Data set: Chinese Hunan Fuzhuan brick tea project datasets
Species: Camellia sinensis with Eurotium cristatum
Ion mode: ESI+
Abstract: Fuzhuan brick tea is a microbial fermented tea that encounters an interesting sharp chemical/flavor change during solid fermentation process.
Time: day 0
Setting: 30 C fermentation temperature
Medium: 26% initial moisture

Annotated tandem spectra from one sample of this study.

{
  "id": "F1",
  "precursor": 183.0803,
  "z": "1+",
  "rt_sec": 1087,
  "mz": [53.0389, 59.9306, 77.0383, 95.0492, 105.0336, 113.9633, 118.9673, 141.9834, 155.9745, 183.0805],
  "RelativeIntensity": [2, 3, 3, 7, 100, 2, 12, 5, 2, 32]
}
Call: Fragments: 105.0336 C7H5O+, 95.0492 C6H7O+. The ion is C13H11O+. Class: Benzene and substituted derivatives.

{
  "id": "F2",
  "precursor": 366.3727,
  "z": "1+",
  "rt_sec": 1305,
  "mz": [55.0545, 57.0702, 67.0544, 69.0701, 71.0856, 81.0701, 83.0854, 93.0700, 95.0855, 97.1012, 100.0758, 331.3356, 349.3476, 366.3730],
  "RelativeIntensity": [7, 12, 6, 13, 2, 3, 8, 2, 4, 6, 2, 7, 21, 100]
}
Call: Peaks explained: 349.3476 C24H45O+, 69.0701 C5H9+, 57.0702 C4H9+. The ion is C24H48NO+.

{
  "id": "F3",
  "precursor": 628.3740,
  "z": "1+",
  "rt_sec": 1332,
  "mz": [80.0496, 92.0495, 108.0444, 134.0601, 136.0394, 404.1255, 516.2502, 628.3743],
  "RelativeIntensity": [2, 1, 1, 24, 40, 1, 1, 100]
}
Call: Bemotrizinol, CCCCC(CC)COc1ccc(-c2nc(-c3ccc(OC)cc3)nc(-c3ccc(OCC(CC)CCCC)cc3O)n2)c(O)c1 or a close isomer (C38H49N3O5, [M+H]+). Class: Phenol ethers.
Candidates for C38H49N3O5 [M+H]+, with the chance of each: Bemotrizinol, CCCCC(CC)COc1ccc(-c2nc(-c3ccc(OC)cc3)nc(-c3ccc(OCC(CC)CCCC)cc3O)n2)c(O)c1 0.48; CCC(C)CC(CC)Oc1ccc(-c2nc(-c3ccc(OC)cc3)nc(-c3ccc(OC(CC)CC(C)CC)cc3O)n2)c(O)c1 0.05; CCCCCCCCOc1ccc(-c2nc(-c3ccc(OC)cc3)nc(-c3ccc(OCCCCCCCC)cc3O)n2)c(O)c1 0.05; CCCCCC(CC)Oc1cccc(-c2nc(-c3ccccc3OC)nc(-c3cccc(OC(CC)CCCCC)c3O)n2)c1O 0.03; not listed 0.39

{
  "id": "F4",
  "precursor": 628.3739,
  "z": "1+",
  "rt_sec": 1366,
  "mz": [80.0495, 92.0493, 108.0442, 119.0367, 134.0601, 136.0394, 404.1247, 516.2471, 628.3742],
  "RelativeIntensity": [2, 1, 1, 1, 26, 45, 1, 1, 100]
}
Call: Bemotrizinol, CCCCC(CC)COc1ccc(-c2nc(-c3ccc(OC)cc3)nc(-c3ccc(OCC(CC)CCCC)cc3O)n2)c(O)c1 or a close isomer (C38H49N3O5, [M+H]+). Class: Phenol ethers.
Candidates for C38H49N3O5 [M+H]+, with the chance of each: Bemotrizinol, CCCCC(CC)COc1ccc(-c2nc(-c3ccc(OC)cc3)nc(-c3ccc(OCC(CC)CCCC)cc3O)n2)c(O)c1 0.48; CCC(C)CC(CC)Oc1ccc(-c2nc(-c3ccc(OC)cc3)nc(-c3ccc(OC(CC)CC(C)CC)cc3O)n2)c(O)c1 0.05; CCCCCCCCOc1ccc(-c2nc(-c3ccc(OC)cc3)nc(-c3ccc(OCCCCCCCC)cc3O)n2)c(O)c1 0.05; CCCCCC(CC)Oc1cccc(-c2nc(-c3ccccc3OC)nc(-c3cccc(OC(CC)CCCCC)c3O)n2)c1O 0.03; not listed 0.39

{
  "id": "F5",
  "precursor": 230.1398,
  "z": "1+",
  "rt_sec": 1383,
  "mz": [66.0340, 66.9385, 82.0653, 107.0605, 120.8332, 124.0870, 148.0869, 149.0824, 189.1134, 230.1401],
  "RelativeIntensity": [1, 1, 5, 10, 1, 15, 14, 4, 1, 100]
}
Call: Fragments: 149.0824 C7H9N4+, 148.0869 C8H10N3+, 124.0870 C6H10N3+, 107.0605 C6H7N2+, 82.0653 C5H8N+, 66.0340 C4H4N+. The ion is C12H16N5+. Class: Diazines.
